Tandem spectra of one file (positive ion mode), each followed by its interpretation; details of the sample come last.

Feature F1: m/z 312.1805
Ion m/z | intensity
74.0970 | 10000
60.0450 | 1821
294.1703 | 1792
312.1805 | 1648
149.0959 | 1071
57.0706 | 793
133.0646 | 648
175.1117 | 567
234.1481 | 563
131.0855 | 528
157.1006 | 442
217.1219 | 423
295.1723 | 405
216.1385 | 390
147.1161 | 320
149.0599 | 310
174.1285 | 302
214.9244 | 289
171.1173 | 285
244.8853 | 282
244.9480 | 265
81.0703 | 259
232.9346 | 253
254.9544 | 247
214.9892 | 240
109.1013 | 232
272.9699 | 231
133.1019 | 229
Composition C16H26NO5+; not identified further. Observed at 0.7 min.
Peaks: 312.1805 = precursor; 294.1703 = C16H24NO4+ loss of H2O; 217.1219 = C14H17O2+ loss of C2H9NO3; 175.1117 = C12H15O+; 157.1006 = C12H13+; 149.0959 = C10H13O+; 133.0646 = C9H9O+; 74.0970 = C4H12N+; 60.0450 = C2H6NO+; 57.0706 = C4H9+

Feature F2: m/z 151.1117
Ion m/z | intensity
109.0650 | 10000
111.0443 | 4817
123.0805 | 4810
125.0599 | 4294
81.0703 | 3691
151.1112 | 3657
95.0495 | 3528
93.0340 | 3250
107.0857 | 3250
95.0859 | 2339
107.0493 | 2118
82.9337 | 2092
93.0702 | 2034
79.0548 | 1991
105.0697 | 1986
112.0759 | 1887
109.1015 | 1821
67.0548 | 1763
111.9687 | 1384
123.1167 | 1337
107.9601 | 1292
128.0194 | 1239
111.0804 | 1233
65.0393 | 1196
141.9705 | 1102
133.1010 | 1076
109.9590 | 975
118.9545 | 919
Composition C10H15O+; not identified further. Observed at 0.7 min.
Peaks: 151.1112 = precursor; 123.1167 = C9H15+ loss of CO; 123.0805 = C8H11O+ loss of C2H4; 111.0804 = C7H11O+ loss of C3H4; 109.1015 = C8H13+ loss of C2H2O; 109.0650 = C7H9O+ loss of C3H6; 107.0857 = C8H11+ loss of C2H4O; 107.0493 = C7H7O+ loss of C3H8; 105.0697 = C8H9+ loss of C2H6O; 95.0859 = C7H11+ loss of C3H4O; 95.0495 = C6H7O+ loss of C4H8; 93.0702 = C7H9+ loss of C3H6O; 93.0340 = C6H5O+ loss of C4H10; 81.0703 = C6H9+ loss of C4H6O; 79.0548 = C6H7+ loss of C4H8O; 67.0548 = C5H7+ loss of C5H8O; 65.0393 = C5H5+ loss of C5H10O

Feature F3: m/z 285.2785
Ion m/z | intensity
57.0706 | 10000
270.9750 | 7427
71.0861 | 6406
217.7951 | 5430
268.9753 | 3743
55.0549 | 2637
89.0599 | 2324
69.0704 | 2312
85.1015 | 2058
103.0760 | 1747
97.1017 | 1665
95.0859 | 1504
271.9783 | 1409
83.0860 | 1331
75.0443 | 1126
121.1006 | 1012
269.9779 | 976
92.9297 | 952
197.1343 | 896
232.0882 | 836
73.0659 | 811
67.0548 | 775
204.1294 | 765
Ion C18H37O2+, likely [M+H]+ of C18H36O2; structure open. Observed at 0.2 min.
Peaks: 103.0760 = C5H11O2+; 97.1017 = C7H13+; 95.0859 = C7H11+; 85.1015 = C6H13+; 83.0860 = C6H11+; 75.0443 = C3H7O2+; 71.0861 = C5H11+; 69.0704 = C5H9+; 67.0548 = C5H7+; 57.0706 = C4H9+; 55.0549 = C4H7+

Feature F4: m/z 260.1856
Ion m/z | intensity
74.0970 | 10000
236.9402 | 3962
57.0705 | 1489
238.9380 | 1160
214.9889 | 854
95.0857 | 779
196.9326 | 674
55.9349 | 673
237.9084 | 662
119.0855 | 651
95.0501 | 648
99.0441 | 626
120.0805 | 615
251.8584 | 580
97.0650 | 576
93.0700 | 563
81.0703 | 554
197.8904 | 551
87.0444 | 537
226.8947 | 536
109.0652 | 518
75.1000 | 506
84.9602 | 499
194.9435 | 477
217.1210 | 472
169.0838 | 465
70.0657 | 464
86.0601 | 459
Composition C13H26NO4+; not identified further. Observed at 0.9 min.
Peaks: 120.0805 = C8H10N+; 119.0855 = C9H11+; 109.0652 = C7H9O+; 99.0441 = C5H7O2+; 97.0650 = C6H9O+; 95.0857 = C7H11+; 95.0501 = C6H7O+; 93.0700 = C7H9+; 87.0444 = C4H7O2+; 86.0601 = C4H8NO+; 81.0703 = C6H9+; 74.0970 = C4H12N+; 70.0657 = C4H8N+; 57.0705 = C4H9+

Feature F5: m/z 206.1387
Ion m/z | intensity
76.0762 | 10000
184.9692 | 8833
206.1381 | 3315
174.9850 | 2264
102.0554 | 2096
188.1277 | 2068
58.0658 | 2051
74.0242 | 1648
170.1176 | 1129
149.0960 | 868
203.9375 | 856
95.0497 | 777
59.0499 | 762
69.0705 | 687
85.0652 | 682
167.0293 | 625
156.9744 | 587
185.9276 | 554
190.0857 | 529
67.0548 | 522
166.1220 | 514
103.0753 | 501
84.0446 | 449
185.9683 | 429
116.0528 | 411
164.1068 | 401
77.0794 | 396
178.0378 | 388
Ion C9H20NO4+, likely [M+H]+ of C9H19NO4; structure open. Observed at 0.6 min.
Possible structures for C9H19NO4 [M+H]+ (probability): Dexpanthenol, CC(C)(CO)C(O)C(=O)NCCCO (0.48); CC(O)CNC(=O)C(O)C(C)(C)CO (in silico) (0.04); 4,4-dihydroxy-N-(3-hydroxypropyl)-3,3-dimethylbutanamide, CC(C)(CC(=O)NCCCO)C(O)O (0.03); not listed (0.45)
Peaks: 206.1381 = precursor; 188.1277 = C9H18NO3+ loss of H2O; 170.1176 = C9H16NO2+ loss of 2 H2O; 103.0753 = C5H11O2+; 102.0554 = C4H8NO2+; 95.0497 = C6H7O+; 85.0652 = C5H9O+; 84.0446 = C4H6NO+; 76.0762 = C3H10NO+; 74.0242 = C2H4NO2+; 69.0705 = C5H9+; 67.0548 = C5H7+; 59.0499 = C3H7O+; 58.0658 = C3H8N+

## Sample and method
Source given for the study: environmental samples
Mass spectrometer: Q Exactive HF
Preparation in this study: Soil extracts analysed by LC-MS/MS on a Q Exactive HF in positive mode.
Setting: forest
Method: positive mode LC-MS/MS, Q Exactive HF
Material: forest soil
Dataset: Tuebingen Forest Soil Meta-Metabolome
Tags: Soil, Meta-Metabolome
Accession: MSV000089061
